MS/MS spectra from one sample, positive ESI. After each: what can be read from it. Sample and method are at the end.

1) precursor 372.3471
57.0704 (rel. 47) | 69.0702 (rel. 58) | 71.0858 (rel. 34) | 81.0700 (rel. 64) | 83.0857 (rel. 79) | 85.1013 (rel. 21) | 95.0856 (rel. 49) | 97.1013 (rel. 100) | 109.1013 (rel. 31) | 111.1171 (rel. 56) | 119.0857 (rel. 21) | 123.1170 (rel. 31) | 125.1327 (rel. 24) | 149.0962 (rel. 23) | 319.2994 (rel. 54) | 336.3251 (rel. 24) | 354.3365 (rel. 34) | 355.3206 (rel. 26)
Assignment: Ion formula C22H46NO3+; adduct and structure open. Confidence 0.99. Retention time: 5.6 min.
Peaks: 57.0704 C4H9+ | 69.0702 C5H9+ | 71.0858 C5H11+ | 81.0700 C6H9+ | 83.0857 C6H11+ | 85.1013 C6H13+ | 95.0856 C7H11+ | 97.1013 C7H13+ | 109.1013 C8H13+ | 111.1171 C8H15+ | 119.0857 C9H11+ | 123.1170 C9H15+ | 125.1327 C9H17+ | 149.0962 C10H13O+ | 319.2994 C22H39O+ (2 H2O + NH3 lost) | 336.3251 C22H42NO+ (2 H2O lost) | 354.3365 C22H44NO2+ (H2O lost) | 355.3206 C22H43O3+ (NH3 lost)

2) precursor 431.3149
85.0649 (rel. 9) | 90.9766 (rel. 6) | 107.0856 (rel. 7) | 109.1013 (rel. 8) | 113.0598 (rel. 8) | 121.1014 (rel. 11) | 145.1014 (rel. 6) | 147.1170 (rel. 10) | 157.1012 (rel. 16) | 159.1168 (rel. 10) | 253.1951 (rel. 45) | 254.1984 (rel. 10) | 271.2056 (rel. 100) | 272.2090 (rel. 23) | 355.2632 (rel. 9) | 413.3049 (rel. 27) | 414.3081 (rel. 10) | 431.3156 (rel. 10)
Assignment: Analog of diosgenin (CC1CCC2(OC1)OC1CC3C4CC=C5CC(O)CCC5(C)C4CCC3(C)C1C2C); mass difference +15.9949, +O. Likely C27H42O4, observed as [M+H]+. The scaffold is a hypothesis. Retention time: 5.5 min.
Peaks: 107.0856 C8H11+ | 109.1013 C8H13+ | 121.1014 C9H13+ | 145.1014 C11H13+ | 147.1170 C11H15+ | 157.1012 C12H13+ | 159.1168 C12H15+ | 253.1951 C19H25+ | 271.2056 C19H27O+ | 431.3156 precursor

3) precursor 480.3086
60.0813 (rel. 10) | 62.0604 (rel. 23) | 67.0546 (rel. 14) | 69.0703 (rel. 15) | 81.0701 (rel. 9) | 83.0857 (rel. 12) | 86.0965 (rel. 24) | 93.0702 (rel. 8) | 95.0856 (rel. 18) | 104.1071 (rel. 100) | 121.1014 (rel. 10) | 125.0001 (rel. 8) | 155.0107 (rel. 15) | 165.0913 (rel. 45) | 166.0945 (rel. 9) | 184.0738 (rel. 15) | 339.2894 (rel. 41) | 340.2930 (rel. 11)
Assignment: Ion formula C23H47NO7P+; adduct and structure open. Likely class: Glycerophospholipids. Confidence 0.99. Retention time: 5.4 min.
Peaks: 60.0813 C3H10N+ | 62.0604 C2H8NO+ | 67.0546 C5H7+ | 69.0703 C5H9+ | 81.0701 C6H9+ | 83.0857 C6H11+ | 86.0965 C5H12N+ | 93.0702 C7H9+ | 95.0856 C7H11+ | 104.1071 C5H14NO+ | 121.1014 C9H13+ | 125.0001 C2H6O4P+ | 155.0107 C3H8O5P+ | 165.0913 C10H13O2+ | 184.0738 C5H15NO4P+ | 339.2894 C21H39O3+

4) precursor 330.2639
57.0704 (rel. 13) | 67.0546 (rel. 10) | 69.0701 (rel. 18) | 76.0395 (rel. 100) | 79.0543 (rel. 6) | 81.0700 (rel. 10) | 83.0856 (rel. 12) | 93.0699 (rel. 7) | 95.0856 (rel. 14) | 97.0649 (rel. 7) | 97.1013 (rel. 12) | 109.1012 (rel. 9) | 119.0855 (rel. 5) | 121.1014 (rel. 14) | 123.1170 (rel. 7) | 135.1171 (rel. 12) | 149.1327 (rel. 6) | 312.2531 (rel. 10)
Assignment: [M+H]+, C18H35NO4, CCCCCCCCCCCCCC(O)CC(=O)NCC(=O)O, 3-hydroxyhexadecanoyl glycine [level 2] The spectrum does not place double bonds or branches. Retention time: 5.6 min.
Peaks: 57.0704 C4H9+ | 67.0546 C5H7+ | 69.0701 C5H9+ | 76.0395 C2H6NO2+ | 79.0543 C6H7+ | 81.0700 C6H9+ | 83.0856 C6H11+ | 93.0699 C7H9+ | 95.0856 C7H11+ | 97.0649 C6H9O+ | 97.1013 C7H13+ | 109.1012 C8H13+ | 121.1014 C9H13+ | 123.1170 C9H15+ | 135.1171 C10H15+ | 149.1327 C11H17+ | 312.2531 C18H34NO3+ (H2O lost)

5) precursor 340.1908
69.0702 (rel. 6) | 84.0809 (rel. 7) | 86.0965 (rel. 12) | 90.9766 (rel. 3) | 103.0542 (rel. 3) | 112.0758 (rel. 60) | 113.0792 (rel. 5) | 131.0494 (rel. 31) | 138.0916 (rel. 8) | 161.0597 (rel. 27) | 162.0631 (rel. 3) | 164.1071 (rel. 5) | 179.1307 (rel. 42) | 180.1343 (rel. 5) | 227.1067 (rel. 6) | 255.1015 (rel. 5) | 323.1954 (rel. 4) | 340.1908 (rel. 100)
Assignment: Ion formula C21H26NO3+; adduct and structure open. Confidence 0.99. Retention time: 5.4 min.
Peaks: 69.0702 C5H9+ | 84.0809 C5H10N+ | 86.0965 C5H12N+ | 103.0542 C8H7+ | 112.0758 C6H10NO+ | 131.0494 C9H7O+ | 138.0916 C8H12NO+ | 161.0597 C10H9O2+ | 164.1071 C10H14NO+ | 179.1307 C11H17NO+• | 227.1067 C15H15O2+ | 255.1015 C16H15O3+ (C5H11N lost) | 340.1908 precursor

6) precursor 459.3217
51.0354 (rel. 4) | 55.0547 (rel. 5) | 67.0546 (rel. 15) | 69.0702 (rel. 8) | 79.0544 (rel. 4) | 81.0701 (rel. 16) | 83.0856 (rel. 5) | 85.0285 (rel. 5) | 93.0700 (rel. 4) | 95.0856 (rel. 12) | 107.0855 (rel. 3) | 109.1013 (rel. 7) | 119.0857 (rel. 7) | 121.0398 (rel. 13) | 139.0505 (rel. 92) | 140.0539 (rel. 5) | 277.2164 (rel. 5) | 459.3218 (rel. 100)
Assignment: Ion formula probably C27H43N2O4+. Confidence 0.58. Retention time: 5.4 min.
Peaks: 55.0547 C4H7+ | 67.0546 C5H7+ | 69.0702 C5H9+ | 79.0544 C6H7+ | 81.0701 C6H9+ | 83.0856 C6H11+ | 85.0285 C4H5O2+ | 93.0700 C7H9+ | 95.0856 C7H11+ | 109.1013 C8H13+ | 119.0857 C9H11+ | 121.0398 C6H5N2O+ | 139.0505 C6H7N2O2+ | 277.2164 C18H29O2+ | 459.3218 precursor

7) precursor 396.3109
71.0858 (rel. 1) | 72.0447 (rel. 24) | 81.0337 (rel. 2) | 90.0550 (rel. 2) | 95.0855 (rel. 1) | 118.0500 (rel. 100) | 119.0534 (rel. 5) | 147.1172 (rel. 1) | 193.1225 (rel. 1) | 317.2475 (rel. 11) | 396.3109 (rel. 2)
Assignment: Ion formula probably C23H42NO4+. Confidence 0.57. Retention time: 5.2 min.
Peaks: 72.0447 C3H6NO+ | 118.0500 C4H8NO3+ | 317.2475 C21H33O2+ (C2H9NO2 lost) | 396.3109 precursor

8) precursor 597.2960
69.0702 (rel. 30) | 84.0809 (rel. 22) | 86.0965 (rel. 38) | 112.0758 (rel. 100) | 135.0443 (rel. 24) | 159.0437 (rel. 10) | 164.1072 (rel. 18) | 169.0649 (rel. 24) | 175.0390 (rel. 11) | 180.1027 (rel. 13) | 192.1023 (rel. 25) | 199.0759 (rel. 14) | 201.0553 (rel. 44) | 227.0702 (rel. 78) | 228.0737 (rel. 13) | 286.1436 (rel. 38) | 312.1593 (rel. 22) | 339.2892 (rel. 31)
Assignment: C36H41N2O6+; most likely C36H40N2O6 as [M+H]+. No structure assigned. Confidence 0.97. Retention time: 5.6 min.
Peaks: 69.0702 C5H9+ | 84.0809 C5H10N+ | 86.0965 C5H12N+ | 112.0758 C6H10NO+ | 135.0443 C8H7O2+ | 159.0437 C10H7O2+ | 164.1072 C10H14NO+ | 169.0649 C12H9O+ | 175.0390 C10H7O3+ | 180.1027 C10H14NO2+ | 192.1023 C11H14NO2+ | 199.0759 C13H11O2+ | 201.0553 C12H9O3+ | 227.0702 C14H11O3+ | 286.1436 C17H20NO3+ | 312.1593 C19H22NO3+

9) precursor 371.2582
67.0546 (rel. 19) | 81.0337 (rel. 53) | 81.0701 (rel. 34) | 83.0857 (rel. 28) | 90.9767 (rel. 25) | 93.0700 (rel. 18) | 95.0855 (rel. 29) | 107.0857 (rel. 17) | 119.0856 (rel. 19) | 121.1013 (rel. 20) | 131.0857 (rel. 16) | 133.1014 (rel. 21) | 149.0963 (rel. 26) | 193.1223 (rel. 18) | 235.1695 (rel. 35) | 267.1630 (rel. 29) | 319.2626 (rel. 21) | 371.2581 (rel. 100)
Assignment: Ion formula C24H35O3+; adduct and structure open. Confidence 0.98. Retention time: 5.4 min.
Peaks: 67.0546 C5H7+ | 81.0337 C5H5O+ | 81.0701 C6H9+ | 83.0857 C6H11+ | 93.0700 C7H9+ | 95.0855 C7H11+ | 107.0857 C8H11+ | 119.0856 C9H11+ | 121.1013 C9H13+ | 131.0857 C10H11+ | 133.1014 C10H13+ | 149.0963 C10H13O+ | 193.1223 C12H17O2+ | 235.1695 C15H23O2+ | 371.2581 precursor

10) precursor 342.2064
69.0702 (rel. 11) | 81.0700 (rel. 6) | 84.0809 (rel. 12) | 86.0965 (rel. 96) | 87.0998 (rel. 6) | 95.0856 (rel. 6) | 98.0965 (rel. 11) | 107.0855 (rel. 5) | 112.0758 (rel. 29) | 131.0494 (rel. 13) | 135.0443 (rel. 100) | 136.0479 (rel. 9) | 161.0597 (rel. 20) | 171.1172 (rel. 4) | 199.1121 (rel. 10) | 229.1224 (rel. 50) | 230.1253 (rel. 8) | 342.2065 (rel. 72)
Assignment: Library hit: Pipernonaline; C21H27NO3; [M+H]+; O=C(C=CCCCCC=Cc1ccc2c(c1)OCO2)N1CCCCC1. Retention time: 5.5 min.
Peaks: 69.0702 C5H9+ | 81.0700 C6H9+ | 84.0809 C5H10N+ tetrahydropyridinium (piperidine type) | 86.0965 C5H12N+ | 98.0965 C6H12N+ | 107.0855 C8H11+ | 112.0758 C6H10NO+ | 131.0494 C9H7O+ | 135.0443 C8H7O2+ | 161.0597 C10H9O2+ | 171.1172 C13H15+ | 199.1121 C14H15O+ | 229.1224 C15H17O2+ | 342.2065 precursor

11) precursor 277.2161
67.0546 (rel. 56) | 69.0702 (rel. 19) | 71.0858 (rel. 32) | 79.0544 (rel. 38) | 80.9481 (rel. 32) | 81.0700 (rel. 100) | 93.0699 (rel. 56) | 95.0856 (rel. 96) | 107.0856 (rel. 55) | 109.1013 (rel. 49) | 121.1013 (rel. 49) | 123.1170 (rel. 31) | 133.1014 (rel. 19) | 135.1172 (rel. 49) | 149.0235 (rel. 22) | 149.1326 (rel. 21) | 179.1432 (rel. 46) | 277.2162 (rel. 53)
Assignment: Ion formula C18H29O2+; adduct and structure open. Confidence 1.00. Retention time: 5.6 min.
Peaks: 67.0546 C5H7+ | 69.0702 C5H9+ | 71.0858 C5H11+ | 79.0544 C6H7+ | 81.0700 C6H9+ | 93.0699 C7H9+ | 95.0856 C7H11+ | 107.0856 C8H11+ | 109.1013 C8H13+ | 121.1013 C9H13+ | 123.1170 C9H15+ | 133.1014 C10H13+ | 135.1172 C10H15+ | 149.1326 C11H17+ | 179.1432 C12H19O+ (C6H10O lost) | 277.2162 precursor

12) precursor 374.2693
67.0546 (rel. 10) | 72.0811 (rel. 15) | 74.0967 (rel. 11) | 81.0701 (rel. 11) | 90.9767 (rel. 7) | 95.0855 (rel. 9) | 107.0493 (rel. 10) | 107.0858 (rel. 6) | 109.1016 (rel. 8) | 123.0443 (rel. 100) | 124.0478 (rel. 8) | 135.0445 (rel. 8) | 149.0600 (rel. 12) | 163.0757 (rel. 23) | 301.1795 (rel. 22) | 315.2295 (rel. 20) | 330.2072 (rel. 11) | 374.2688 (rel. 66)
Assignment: C23H36NO3+; most likely C23H35NO3 as [M+H]+. No structure assigned. Likely class: Phenols. Confidence 0.93. Retention time: 5.3 min.
Peaks: 67.0546 C5H7+ | 72.0811 C4H10N+ | 74.0967 C4H12N+ | 81.0701 C6H9+ | 95.0855 C7H11+ | 107.0493 C7H7O+ | 107.0858 C8H11+ | 109.1016 C8H13+ | 123.0443 C7H7O2+ | 135.0445 C8H7O2+ | 149.0600 C9H9O2+ | 163.0757 C10H11O2+ | 301.1795 C19H25O3+ (C4H11N lost) | 330.2072 C20H28NO3+ (C3H8 lost) | 374.2688 precursor
Ranked candidates for C23H35NO3 [M+H]+: CC(C)CNC(=O)C=CC=CCCCCCCCCc1ccc(O)c(O)c1 (in silico), p=0.20 | not listed, p=0.80

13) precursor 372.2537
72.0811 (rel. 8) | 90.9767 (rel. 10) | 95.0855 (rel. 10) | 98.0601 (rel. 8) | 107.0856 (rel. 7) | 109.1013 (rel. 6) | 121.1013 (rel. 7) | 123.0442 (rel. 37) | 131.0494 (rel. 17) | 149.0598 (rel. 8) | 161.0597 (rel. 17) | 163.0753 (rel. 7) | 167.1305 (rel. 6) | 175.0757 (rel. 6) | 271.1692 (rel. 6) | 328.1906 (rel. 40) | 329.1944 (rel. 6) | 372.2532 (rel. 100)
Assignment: C23H34NO3+; most likely C23H33NO3 as [M+H]+. No structure assigned. Confidence 0.97. Retention time: 5.2 min.
Peaks: 72.0811 C4H10N+ | 95.0855 C7H11+ | 98.0601 C5H8NO+ | 107.0856 C8H11+ | 109.1013 C8H13+ | 121.1013 C9H13+ | 123.0442 C7H7O2+ | 131.0494 C9H7O+ | 149.0598 C9H9O2+ | 161.0597 C10H9O2+ | 163.0753 C10H11O2+ | 175.0757 C11H11O2+ | 271.1692 C18H23O2+ | 328.1906 C20H26NO3+ (C3H8 lost) | 372.2532 precursor
Ranked candidates for C23H33NO3 [M+H]+: CC(C)CNC(=O)C=CC=CCCCCCCC=Cc1ccc(O)c(O)c1 (in silico), p=0.12 | CC(C)CNC(=O)C=CCCCCCCCC=Cc1ccc2c(c1)OCO2, p=0.04 | O=C(C=CCCCCCCCCC=Cc1ccc(O)c(O)c1)N1CCCC1 (in silico), p=0.03 | not listed, p=0.81

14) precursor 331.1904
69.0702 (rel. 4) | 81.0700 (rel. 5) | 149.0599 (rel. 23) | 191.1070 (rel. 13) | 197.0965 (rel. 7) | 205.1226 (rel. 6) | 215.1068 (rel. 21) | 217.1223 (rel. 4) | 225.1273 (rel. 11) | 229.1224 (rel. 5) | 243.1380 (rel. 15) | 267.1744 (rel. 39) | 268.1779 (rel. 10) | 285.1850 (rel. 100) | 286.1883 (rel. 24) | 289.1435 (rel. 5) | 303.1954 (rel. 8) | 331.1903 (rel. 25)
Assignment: C20H26O4, [M+H]+: carnosol or an isomer (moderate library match). CC(C)c1cc2c(c(O)c1O)C13CCCC(C)(C)C1CC2OC3=O. Retention time: 5.1 min.
Peaks: 191.1070 C12H15O2+ | 197.0965 C14H13O+ | 205.1226 C13H17O2+ | 215.1068 C14H15O2+ | 217.1223 C14H17O2+ | 225.1273 C16H17O+ | 229.1224 C15H17O2+ | 243.1380 C16H19O2+ (C4H8O2 lost) | 267.1744 C19H23O+ (CH2O2 + H2O lost) | 285.1850 C19H25O2+ (CH2O2 lost) | 289.1435 C17H21O4+ (C3H6 lost) | 303.1954 C19H27O3+ (CO lost) | 331.1903 precursor

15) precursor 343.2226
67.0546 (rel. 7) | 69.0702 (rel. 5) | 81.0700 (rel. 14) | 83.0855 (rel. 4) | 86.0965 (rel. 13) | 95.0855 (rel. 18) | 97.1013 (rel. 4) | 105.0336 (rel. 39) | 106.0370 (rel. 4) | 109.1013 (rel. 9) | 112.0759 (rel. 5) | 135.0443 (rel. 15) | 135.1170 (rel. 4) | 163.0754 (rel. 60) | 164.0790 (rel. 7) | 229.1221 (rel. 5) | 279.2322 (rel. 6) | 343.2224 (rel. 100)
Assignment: Ion C17H31N2O5+; neutral C17H30N2O5, RDBE 4; structure open. Retention time: 5.6 min.
Peaks: 67.0546 C5H7+ | 69.0702 C5H9+ | 81.0700 C6H9+ | 83.0855 C6H11+ | 86.0965 C5H12N+ | 95.0855 C7H11+ | 97.1013 C7H13+ | 105.0336 C7H5O+ | 109.1013 C8H13+ | 112.0759 C6H10NO+ | 135.0443 C8H7O2+ | 135.1170 C10H15+ | 163.0754 C10H11O2+ | 229.1221 C15H17O2+ | 343.2224 precursor

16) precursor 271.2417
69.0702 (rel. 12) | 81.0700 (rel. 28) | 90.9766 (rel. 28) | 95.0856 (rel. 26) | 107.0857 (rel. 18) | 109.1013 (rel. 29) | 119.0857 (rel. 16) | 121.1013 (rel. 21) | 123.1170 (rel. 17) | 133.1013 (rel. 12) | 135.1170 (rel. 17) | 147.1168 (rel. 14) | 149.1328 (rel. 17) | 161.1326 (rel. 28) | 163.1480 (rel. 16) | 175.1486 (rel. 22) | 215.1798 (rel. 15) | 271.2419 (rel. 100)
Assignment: Ion formula C20H31+; adduct and structure open. Confidence 1.00. Retention time: 5.5 min.
Peaks: 69.0702 C5H9+ | 81.0700 C6H9+ | 95.0856 C7H11+ | 107.0857 C8H11+ | 109.1013 C8H13+ | 119.0857 C9H11+ | 121.1013 C9H13+ | 123.1170 C9H15+ | 133.1013 C10H13+ | 135.1170 C10H15+ | 147.1168 C11H15+ | 149.1328 C11H17+ | 161.1326 C12H17+ | 163.1480 C12H19+ | 175.1486 C13H19+ (C7H12 lost) | 215.1798 C16H23+ (C4H8 lost) | 271.2419 precursor

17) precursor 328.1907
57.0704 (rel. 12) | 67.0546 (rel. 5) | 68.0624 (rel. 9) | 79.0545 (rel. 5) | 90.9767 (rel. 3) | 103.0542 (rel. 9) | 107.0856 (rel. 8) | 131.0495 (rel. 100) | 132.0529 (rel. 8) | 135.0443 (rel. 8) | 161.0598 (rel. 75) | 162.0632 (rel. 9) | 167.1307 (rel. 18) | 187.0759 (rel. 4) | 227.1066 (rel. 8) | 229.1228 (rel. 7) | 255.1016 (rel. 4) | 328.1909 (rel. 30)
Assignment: Ion formula C20H26NO3+; adduct and structure open. Confidence 1.00. Retention time: 5.2 min.
Peaks: 57.0704 C4H9+ | 67.0546 C5H7+ | 79.0545 C6H7+ | 103.0542 C8H7+ | 107.0856 C8H11+ | 131.0495 C9H7O+ | 135.0443 C8H7O2+ | 161.0598 C10H9O2+ | 187.0759 C12H11O2+ | 227.1066 C15H15O2+ | 229.1228 C15H17O2+ (C5H9NO lost) | 255.1016 C16H15O3+ (C4H11N lost) | 328.1909 precursor

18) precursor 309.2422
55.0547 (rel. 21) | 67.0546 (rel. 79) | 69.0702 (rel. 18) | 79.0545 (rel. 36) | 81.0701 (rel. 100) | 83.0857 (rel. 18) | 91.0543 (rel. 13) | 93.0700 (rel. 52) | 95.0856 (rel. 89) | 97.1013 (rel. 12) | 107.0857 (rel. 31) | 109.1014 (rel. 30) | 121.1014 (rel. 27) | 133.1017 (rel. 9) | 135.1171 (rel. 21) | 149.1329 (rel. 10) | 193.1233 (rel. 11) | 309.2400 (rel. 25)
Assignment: Ion formula C19H33O3+; adduct and structure open. Confidence 1.00. Retention time: 5.3 min.
Peaks: 55.0547 C4H7+ | 67.0546 C5H7+ | 69.0702 C5H9+ | 79.0545 C6H7+ | 81.0701 C6H9+ | 83.0857 C6H11+ | 91.0543 C7H7+ | 93.0700 C7H9+ | 95.0856 C7H11+ | 97.1013 C7H13+ | 107.0857 C8H11+ | 109.1014 C8H13+ | 121.1014 C9H13+ | 133.1017 C10H13+ | 135.1171 C10H15+ | 149.1329 C11H17+ | 193.1233 C12H17O2+ | 309.2400 precursor

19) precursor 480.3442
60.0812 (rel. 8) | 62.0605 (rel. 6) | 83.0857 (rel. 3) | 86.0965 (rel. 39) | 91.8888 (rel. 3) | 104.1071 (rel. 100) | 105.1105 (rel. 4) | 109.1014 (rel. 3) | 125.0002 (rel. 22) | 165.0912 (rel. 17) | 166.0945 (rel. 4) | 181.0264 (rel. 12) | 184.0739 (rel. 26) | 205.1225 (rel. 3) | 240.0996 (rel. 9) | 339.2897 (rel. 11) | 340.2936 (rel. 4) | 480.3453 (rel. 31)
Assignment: C24H51NO6P+; most likely C24H50NO6P as [M+H]+. No structure assigned. Likely class: Glycerophospholipids. Confidence 0.92. Retention time: 5.4 min.
Peaks: 60.0812 C3H10N+ | 62.0605 C2H8NO+ | 86.0965 C5H12N+ | 104.1071 C5H14NO+ | 125.0002 C2H6O4P+ | 165.0912 C10H13O2+ | 181.0264 C5H10O5P+ | 184.0739 C5H15NO4P+ | 240.0996 C8H19NO5P+ | 339.2897 C21H39O3+ | 480.3453 precursor

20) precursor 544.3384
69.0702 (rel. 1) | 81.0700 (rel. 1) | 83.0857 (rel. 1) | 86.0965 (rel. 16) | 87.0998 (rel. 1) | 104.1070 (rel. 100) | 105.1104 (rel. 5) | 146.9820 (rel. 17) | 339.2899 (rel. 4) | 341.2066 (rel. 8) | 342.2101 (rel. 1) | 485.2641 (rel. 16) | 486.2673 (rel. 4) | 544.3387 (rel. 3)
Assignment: LPC 18:1, C26H52NO7P, [M+Na]+ (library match). Retention time: 5.4 min.
Peaks: 81.0700 C6H9+ | 83.0857 C6H11+ | 86.0965 C5H12N+ | 104.1070 C5H14NO+ | 146.9820 C2H5NaO4P+ | 339.2899 C21H39O3+ | 485.2641 C23H43NaO7P+ (C3H9N lost) | 544.3387 precursor
